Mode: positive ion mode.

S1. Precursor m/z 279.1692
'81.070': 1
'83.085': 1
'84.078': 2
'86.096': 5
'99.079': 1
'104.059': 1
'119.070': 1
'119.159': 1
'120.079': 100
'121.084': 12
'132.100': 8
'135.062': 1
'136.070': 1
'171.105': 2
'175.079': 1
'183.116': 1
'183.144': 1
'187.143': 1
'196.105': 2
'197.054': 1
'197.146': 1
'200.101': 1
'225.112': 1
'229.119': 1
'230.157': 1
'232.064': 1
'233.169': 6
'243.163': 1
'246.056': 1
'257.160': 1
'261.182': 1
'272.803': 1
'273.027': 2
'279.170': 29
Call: Ion formula C15H23N2O3+; adduct and structure open. (p = 1.00). Eluted at 2.5 min.
Peak assignments: 86.096 C5H12N+ | 120.079 C8H10N+ | 132.100 C6H14NO2+ | 279.170 precursor

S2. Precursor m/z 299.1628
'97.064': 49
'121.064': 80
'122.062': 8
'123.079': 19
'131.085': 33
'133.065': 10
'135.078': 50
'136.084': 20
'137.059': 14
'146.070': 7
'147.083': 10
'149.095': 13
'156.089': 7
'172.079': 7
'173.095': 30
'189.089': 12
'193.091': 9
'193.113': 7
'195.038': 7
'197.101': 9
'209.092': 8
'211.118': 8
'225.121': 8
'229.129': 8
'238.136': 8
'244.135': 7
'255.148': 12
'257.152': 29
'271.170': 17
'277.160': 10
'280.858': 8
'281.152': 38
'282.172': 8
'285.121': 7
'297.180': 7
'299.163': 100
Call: Ion formula C19H23O3+; adduct and structure open. (p = 1.00). Eluted at 3.4 min.
Structure candidates, most likely first: androsta-1,4-diene-3,11,17-trione, CC12C=CC(=O)C=C1CCC1C2C(=O)CC2(C)C(=O)CCC12 as [M+H]+ (0.14) | CC12CCC3C(CCC4=CC(=O)C=CC43C)C1CC(O)C(=O)O2 as [M+H-H2O]+ (0.06) | CC12C=CC(=O)C=C1CCC1C2CCC2(C=O)C(=O)CCC12 as [M+H]+ (0.05) | something else (0.75)
Peak assignments: 97.064 C6H9O+ | 121.064 C8H9O+ | 123.079 C8H11O+ | 131.085 C10H11+ | 137.059 C8H9O2+ | 149.095 C10H13O+ | 173.095 C12H13O+ | 189.089 C12H13O2+ | 257.152 C17H21O2+ (C2H2O lost) | 281.152 C19H21O2+ (H2O lost) | 299.163 precursor

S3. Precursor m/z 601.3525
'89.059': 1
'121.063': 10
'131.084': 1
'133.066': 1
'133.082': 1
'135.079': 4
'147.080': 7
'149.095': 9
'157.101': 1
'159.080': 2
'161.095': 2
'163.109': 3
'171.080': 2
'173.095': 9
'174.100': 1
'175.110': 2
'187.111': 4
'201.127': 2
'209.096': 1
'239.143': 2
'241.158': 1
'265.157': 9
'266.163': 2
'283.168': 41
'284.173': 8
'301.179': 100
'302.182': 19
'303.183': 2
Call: Ion formula C38H49O6+; adduct and structure open. Class: Steroids and steroid derivatives. (p = 0.94). Eluted at 3.6 min.
Peak assignments: 121.063 C8H9O+ | 147.080 C10H11O+ | 149.095 C10H13O+ | 173.095 C12H13O+ | 187.111 C13H15O+ | 265.157 C19H21O+ | 301.179 C19H25O3+

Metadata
Source: Homo sapiens
Instrument: maXis impact HD
Material: stool (fecal swab)
Extract: 90% ethanol-water
Method: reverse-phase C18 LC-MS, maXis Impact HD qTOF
Dataset: American Gut Phase 1 - Metabolomics
MassIVE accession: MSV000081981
